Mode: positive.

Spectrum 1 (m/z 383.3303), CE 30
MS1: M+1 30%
DOMINANT [> 50 %] at m/z 383.331 [C27H43O+ precursor].
MAJOR [20–50 %] at m/z 81.070 [C6H9+]; 95.085 [C7H11+].
MINOR [5–20 %] at m/z 67.055 [C5H7+]; 69.070 [C5H9+]; 83.086 [C6H11+]; 85.065 [C5H9O+]; 93.070 [C7H9+]; 101.060; 105.070 [C8H9+]; 107.085 [C8H11+]; 109.101 [C8H13+]; 119.085 [C9H11+]; 121.101 [C9H13+]; 123.117 [C9H15+]; 133.101; 135.117 [C10H15+]; 145.101 [C11H13+]; 147.117 [C11H15+]; 149.132 [C11H17+]; 159.117 [C12H15+]; 161.132 [C12H17+]; 163.148 [C12H19+]; 173.132 [C13H17+]; 175.148 [C13H19+]; 187.148 [C14H19+]; 189.164 [C14H21+]; 201.163 [C15H21+]; 203.179 [C15H23+]; 213.164 [C16H21+]; 215.180 [C16H23+]; 255.210 [C19H27+]; 365.320 [C27H41+ (loss of H2O)].
TRACE [≤ 5 %] at m/z 229.195 [C17H25+]; 241.195 [C18H25+]; 257.226 [C19H29+].
Result: Composition C27H43O+; not identified further. Likely class: Steroids and steroid derivatives. Estimated probability 0.99. Retention time: 13.0 min.

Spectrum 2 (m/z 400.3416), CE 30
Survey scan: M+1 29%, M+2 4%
DOMINANT [> 50 %] at m/z 85.029 [C4H5O2+].
MAJOR [20–50 %] at m/z 400.341 [C23H46NO4+ precursor].
MINOR [5–20 %] at m/z 60.081 [C3H10N+].
TRACE [≤ 5 %] at m/z 341.269.
Result: Composition C23H46NO4+; not identified further. Likely class: Fatty Acyls. Estimated probability 1.00. Retention time: 13.1 min.

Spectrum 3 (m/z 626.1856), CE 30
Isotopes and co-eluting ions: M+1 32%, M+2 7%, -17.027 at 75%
DOMINANT [> 50 %] at m/z 163.039 [C9H7O3+]; 207.065 [C11H11O4+]; 237.076 [C12H13O5+].
MAJOR [20–50 %] at m/z 193.049 [C10H9O4+]; 399.107 [C21H19O8+]; 429.118 [C22H21O9+]; 591.150 [C31H27O12+ (loss of H2O + NH3)].
MINOR [5–20 %] at m/z 59.050 [C3H7O+]; 149.023 [C8H5O3+]; 208.068; 385.091 [C20H17O8+]; 577.133 [C30H25O12+ (loss of CH7NO)].
TRACE [≤ 5 %] at m/z 89.060; 238.079; 341.065; 373.092; 430.121; 592.152.
Result: Likely formula C31H28O13 ([M+NH4]+, ion C31H32NO13+). Estimated probability 0.94. Retention time: 13.0 min.
Ranked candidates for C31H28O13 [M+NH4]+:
- COC(=O)c1ccc(C(=O)OCCOC(=O)c2ccc(C(=O)OCCOC(=O)c3ccc(C(=O)OCCO)cc3)cc2)cc1 (in silico) 0.15
- other 0.85

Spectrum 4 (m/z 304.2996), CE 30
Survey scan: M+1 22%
DOMINANT [> 50 %] at m/z 91.054 [C7H7+]; 304.300 [C21H38N+ precursor].
MAJOR [20–50 %] at m/z 212.237 [C14H30N+ (loss of C7H8)].
MINOR [5–20 %] at m/z 58.066 [C3H8N+].
Result: Composition C21H38N+; not identified further. Likely class: Benzene and substituted derivatives. Estimated probability 1.00. Retention time: 12.8 min.

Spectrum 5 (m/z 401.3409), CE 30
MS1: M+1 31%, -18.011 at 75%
DOMINANT [> 50 %] at m/z 383.331 [C27H43O+ (loss of H2O)]; 401.341 [C27H45O2+ precursor].
MAJOR [20–50 %] at m/z 81.070 [C6H9+]; 85.065 [C5H9O+]; 95.085 [C7H11+]; 107.085 [C8H11+]; 109.101 [C8H13+]; 121.101 [C9H13+]; 135.117 [C10H15+]; 149.132 [C11H17+]; 255.210 [C19H27+].
MINOR [5–20 %] at m/z 67.055 [C5H7+]; 69.070 [C5H9+]; 83.086 [C6H11+]; 93.070 [C7H9+]; 99.080 [C6H11O+]; 105.070 [C8H9+]; 115.075 [C6H11O2+]; 119.085 [C9H11+]; 123.117 [C9H15+]; 133.101; 143.106 [C8H15O2+]; 145.101 [C11H13+]; 147.117 [C11H15+]; 159.117 [C12H15+]; 161.132 [C12H17+]; 163.148 [C12H19+]; 175.148 [C13H19+]; 187.148 [C14H19+]; 189.164 [C14H21+]; 201.163 [C15H21+]; 203.179 [C15H23+]; 215.179 [C16H23+]; 283.242 [C21H31+]; 365.320 [C27H41+ (loss of 2 H2O)]; 384.333.
Result: Composition C27H45O2+; not identified further. Likely class: Steroids and steroid derivatives. Estimated probability 0.99. Retention time: 13.0 min.

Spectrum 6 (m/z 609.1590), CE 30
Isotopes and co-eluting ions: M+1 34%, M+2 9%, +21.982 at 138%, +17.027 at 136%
DOMINANT [> 50 %] at m/z 163.039 [C9H7O3+]; 207.065 [C11H11O4+]; 237.076 [C12H13O5+].
MAJOR [20–50 %] at m/z 193.050 [C10H9O4+]; 399.108 [C21H19O8+]; 429.118 [C22H21O9+].
MINOR [5–20 %] at m/z 59.050 [C3H7O+]; 149.023 [C8H5O3+]; 385.092 [C20H17O8+]; 591.150 [C31H27O12+ (loss of H2O)].
TRACE [≤ 5 %] at m/z 89.060 [C4H9O2+]; 101.060; 208.069; 238.079; 341.066; 577.133 [C30H25O12+ (loss of CH4O)].
Result: Likely formula C31H28O13 ([M+H]+, ion C31H29O13+). Estimated probability 0.97. Retention time: 13.0 min.

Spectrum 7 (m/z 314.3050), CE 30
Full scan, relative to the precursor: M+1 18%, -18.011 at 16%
DOMINANT [> 50 %] at m/z 296.295 [C19H38NO+ (loss of H2O)].
MINOR [5–20 %] at m/z 56.050 [C3H6N+]; 95.085 [C7H11+]; 266.284 [C18H36N+ (loss of CH4O2)]; 278.284 [C19H36N+ (loss of 2 H2O)]; 297.298; 314.305 [C19H40NO2+ precursor].
TRACE [≤ 5 %] at m/z 67.055 [C5H7+]; 67.885; 69.070 [C5H9+]; 71.086 [C5H11+]; 81.070 [C6H9+]; 83.086 [C6H11+]; 93.070 [C7H9+].
Result: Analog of SPB 17:1;O2; mass difference +28.0313, +C2H4. That gives C19H39NO2 ([M+H]+). Treat the relationship as a lead only. Retention time: 12.9 min.

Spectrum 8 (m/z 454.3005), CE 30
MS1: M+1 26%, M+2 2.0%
DOMINANT [> 50 %] at m/z 101.060 [C5H9O2+].
MINOR [5–20 %] at m/z 87.044 [C4H7O2+]; 454.301 [C21H44NO9+ precursor].
TRACE [≤ 5 %] at m/z 59.050.
Result: Formula only (level 4): C21H40O9, [M+NH4]+. Retention time: 12.9 min.

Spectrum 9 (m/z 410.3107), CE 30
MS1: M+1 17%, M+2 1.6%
DOMINANT [> 50 %] at m/z 199.169 [C12H23O2+].
MINOR [5–20 %] at m/z 71.086 [C5H11+]; 84.081; 200.172; 393.284 [C20H41O7+ (loss of NH3)].
TRACE [≤ 5 %] at m/z 57.070; 73.029; 85.101.
Result: Composition C20H44NO7+; not identified further. Likely class: Fatty Acyls. Estimated probability 0.99. Retention time: 13.1 min.

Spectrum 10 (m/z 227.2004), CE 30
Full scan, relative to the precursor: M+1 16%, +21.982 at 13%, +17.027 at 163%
DOMINANT [> 50 %] at m/z 69.070 [C5H9+]; 95.086 [C7H11+]; 109.101 [C8H13+]; 121.101 [C9H13+]; 151.148 [C11H19+ (loss of C3H8O2)]; 191.179 [C14H23+ (loss of 2 H2O)].
MAJOR [20–50 %] at m/z 81.070 [C6H9+]; 83.086 [C6H11+]; 85.065 [C5H9O+]; 107.086 [C8H11+]; 123.117 [C9H15+]; 135.117; 149.133 [C11H17+ (loss of C3H10O2)].
MINOR [5–20 %] at m/z 55.055 [C4H7+]; 57.071 [C4H9+]; 67.055 [C5H7+]; 71.086 [C5H11+]; 73.065 [C4H9O+]; 93.070 [C7H9+]; 97.101 [C7H13+]; 99.080 [C6H11O+]; 111.117 [C8H15+]; 125.096 [C8H13O+]; 127.112 [C8H15O+]; 139.111 [C9H15O+ (loss of C5H12O)]; 167.143 [C11H19O+ (loss of C3H8O)]; 227.201 [C14H27O2+ precursor].
TRACE [≤ 5 %] at m/z 59.050; 69.034; 111.080 [C7H11O+]; 113.096; 137.133; 152.152; 153.127 [C10H17O+ (loss of C4H10O)]; 165.164 [C12H21+ (loss of C2H6O2)]; 209.190 [C14H25O+ (loss of H2O)].
Result: Likely formula C14H26O2 ([M+H]+, ion C14H27O2+). Estimated probability 0.95. Retention time: 12.9 min.

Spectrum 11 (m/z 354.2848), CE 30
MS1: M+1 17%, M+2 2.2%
DOMINANT [> 50 %] at m/z 103.075 [C5H11O2+].
MAJOR [20–50 %] at m/z 59.050 [C3H7O+].
MINOR [5–20 %] at m/z 87.044 [C4H7O2+]; 175.133 [C9H19O3+].
TRACE [≤ 5 %] at m/z 101.096; 119.070; 163.133; 354.286 [C17H40NO6+ precursor].
Result: Likely formula C17H36O6 ([M+NH4]+, ion C17H40NO6+). Likely class: Organooxygen compounds. Estimated probability 0.95. Retention time: 13.1 min.
Ranked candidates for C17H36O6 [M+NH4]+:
- CCCCOCCOCCOCOCCOCCOCCCC 0.42
- other 0.58

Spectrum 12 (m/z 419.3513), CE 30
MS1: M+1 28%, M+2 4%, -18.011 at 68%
DOMINANT [> 50 %] at m/z 383.331 [C27H43O+ (loss of 2 H2O)]; 401.341 [C27H45O2+ (loss of H2O)].
MAJOR [20–50 %] at m/z 81.070 [C6H9+]; 95.085 [C7H11+]; 109.101 [C8H13+]; 255.210.
MINOR [5–20 %] at m/z 67.055 [C5H7+]; 85.065 [C5H9O+]; 93.070 [C7H9+]; 99.080 [C6H11O+]; 105.070 [C8H9+]; 107.085 [C8H11+]; 115.075 [C6H11O2+]; 119.085 [C9H11+]; 121.101 [C9H13+]; 123.117 [C9H15+]; 133.101; 135.117 [C10H15+]; 143.107 [C8H15O2+]; 147.117 [C11H15+]; 149.132 [C11H17+]; 159.117 [C12H15+]; 161.133 [C12H17+]; 163.148 [C12H19+]; 175.148 [C13H19+]; 187.148 [C14H19+]; 189.164 [C14H21+]; 201.163 [C15H21+]; 203.179 [C15H23+]; 215.180 [C16H23+]; 229.195 [C17H25+]; 257.226 [C19H29+]; 283.242; 365.320 [C27H41+ (loss of 3 H2O)]; 384.334; 402.345.
Result: Composition C27H47O3+; not identified further. Likely class: Steroids and steroid derivatives. Estimated probability 1.00. Retention time: 13.0 min.

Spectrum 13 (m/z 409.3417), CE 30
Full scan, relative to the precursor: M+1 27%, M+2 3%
DOMINANT [> 50 %] at m/z 84.081 [C5H10N+].
MAJOR [20–50 %] at m/z 409.343 [C24H45N2O3+ precursor].
MINOR [5–20 %] at m/z 130.086 [C6H12NO2+].
TRACE [≤ 5 %] at m/z 147.113 [C6H15N2O2+]; 346.311 [C23H40NO+ (loss of CH5NO2)].
Result: Likely formula C24H44N2O3 ([M+H]+, ion C24H45N2O3+). Likely class: Carboxylic acids and derivatives. Estimated probability 0.98. Retention time: 12.8 min.

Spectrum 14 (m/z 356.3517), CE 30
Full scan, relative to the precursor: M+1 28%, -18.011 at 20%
DOMINANT [> 50 %] at m/z 356.352 [C22H46NO2+ precursor].
MINOR [5–20 %] at m/z 81.070 [C6H9+]; 88.076 [C4H10NO+]; 95.085 [C7H11+]; 106.086 [C4H12NO2+]; 135.117 [C10H15+].
TRACE [≤ 5 %] at m/z 55.055 [C4H7+]; 67.055 [C5H7+]; 69.070 [C5H9+]; 70.066 [C4H8N+]; 83.086 [C6H11+]; 93.070 [C7H9+]; 101.060 [C5H9O2+]; 102.091 [C5H12NO+]; 105.070 [C8H9+]; 107.085 [C8H11+]; 109.101 [C8H13+]; 119.085 [C9H11+]; 121.101 [C9H13+]; 133.101; 147.117 [C11H15+]; 149.132 [C11H17+]; 161.132 [C12H17+]; 163.148 [C12H19+]; 175.148 [C13H19+]; 181.122; 189.164 [C14H21+]; 195.138; 201.164; 215.180; 221.154; 243.211; 247.169; 275.200; 338.342 [C22H44NO+ (loss of H2O)]; 339.268.
Result: Composition C22H46NO2+; not identified further. Estimated probability 0.92. Retention time: 13.1 min.

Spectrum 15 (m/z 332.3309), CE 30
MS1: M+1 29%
DOMINANT [> 50 %] at m/z 332.331 [C23H42N+ precursor].
MAJOR [20–50 %] at m/z 91.054 [C7H7+]; 240.269 [C16H34N+ (loss of C7H8)].
MINOR [5–20 %] at m/z 58.066 [C3H8N+].
Result: Composition C23H42N+; not identified further. Likely class: Benzene and substituted derivatives. Estimated probability 1.00. Retention time: 13.2 min.

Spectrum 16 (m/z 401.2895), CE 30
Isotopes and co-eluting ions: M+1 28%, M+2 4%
DOMINANT [> 50 %] at m/z 97.028 [C5H5O2+]; 239.237 [C16H31O+].
MAJOR [20–50 %] at m/z 57.071 [C4H9+]; 71.086 [C5H11+]; 81.070 [C6H9+]; 83.086 [C6H11+]; 85.101 [C6H13+]; 95.085 [C7H11+]; 109.101 [C8H13+].
MINOR [5–20 %] at m/z 67.055 [C5H7+]; 69.070 [C5H9+]; 85.029 [C4H5O2+]; 97.101 [C7H13+]; 123.117 [C9H15+]; 127.039 [C6H7O3+]; 137.132 [C10H17+]; 145.050 [C6H9O4+]; 240.240; 335.258 [C21H35O3+ (loss of CH6O3)]; 401.290 [C22H41O6+ precursor].
TRACE [≤ 5 %] at m/z 55.055; 86.032; 99.044; 111.117; 125.132; 221.226.
Result: Composition C22H41O6+; not identified further. Estimated probability 1.00. Retention time: 13.2 min.

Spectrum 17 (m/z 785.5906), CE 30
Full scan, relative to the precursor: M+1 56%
DOMINANT [> 50 %] at m/z 357.279 [C24H37O2+].
MINOR [5–20 %] at m/z 81.070 [C6H9+]; 95.085 [C7H11+]; 121.101 [C9H13+]; 135.117 [C10H15+]; 147.117 [C11H15+]; 149.133 [C11H17+]; 161.133 [C12H17+]; 175.148 [C13H19+]; 215.180 [C16H23+]; 339.268 [C24H35O+]; 358.282; 375.289 [C24H39O3+].
TRACE [≤ 5 %] at m/z 83.086; 93.070; 107.085 [C8H11+]; 109.101 [C8H13+]; 119.086; 133.101; 163.148; 181.122; 189.164 [C14H21+]; 195.138 [C12H19O2+]; 201.164 [C15H21+]; 247.169; 275.200.
Result: Composition C48H81O8+; not identified further. Likely class: Steroids and steroid derivatives. Estimated probability 1.00. Retention time: 13.0 min.
Ranked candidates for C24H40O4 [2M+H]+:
- ChenoDeoxyCholic acid, CC(CCC(=O)O)C1CCC2C3C(O)CC4CC(O)CCC4(C)C3CCC12C 0.30
- Hyodeoxycholic acid, CC(CCC(=O)O)C1CCC2C3CC(O)C4CC(O)CCC4(C)C3CCC12C 0.16
- 1beta,3alpha-Dihydroxy-5beta-cholan-24-oic Acid, CC(CCC(=O)O)C1CCC2C3CCC4CC(O)CC(O)C4(C)C3CCC12C 0.06
- CC(CCC(=O)O)C1CCC2C3CCC4CC(O)CCC4(C)C3C(O)CC12C 0.06
- 3beta,4beta-Dihydroxy-5beta-cholan-24-oic acid, CC(CCC(=O)O)C1CCC2C3CCC4C(O)C(O)CCC4(C)C3CCC12C 0.04
- other 0.38

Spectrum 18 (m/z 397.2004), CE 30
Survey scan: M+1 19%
DOMINANT [> 50 %] at m/z 119.086 [C9H11+].
MINOR [5–20 %] at m/z 397.201 [C24H29O5+ precursor].
TRACE [≤ 5 %] at m/z 120.089.
Result: Composition C24H29O5+; not identified further. Estimated probability 0.96. Retention time: 12.7 min.
Ranked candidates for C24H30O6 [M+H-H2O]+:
- Dimethyldibenzylidene sorbitol, Cc1ccc(C2OC3COC(c4ccc(C)c(C)c4)OC3C(C(O)CO)O2)cc1C 0.21
- Cc1ccc(C)c(C2OC3COC(c4cc(C)ccc4C)OC3C(C(O)CO)O2)c1 0.07
- other 0.72

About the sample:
Instrument: Thermo Scientific Q Exactive Plus
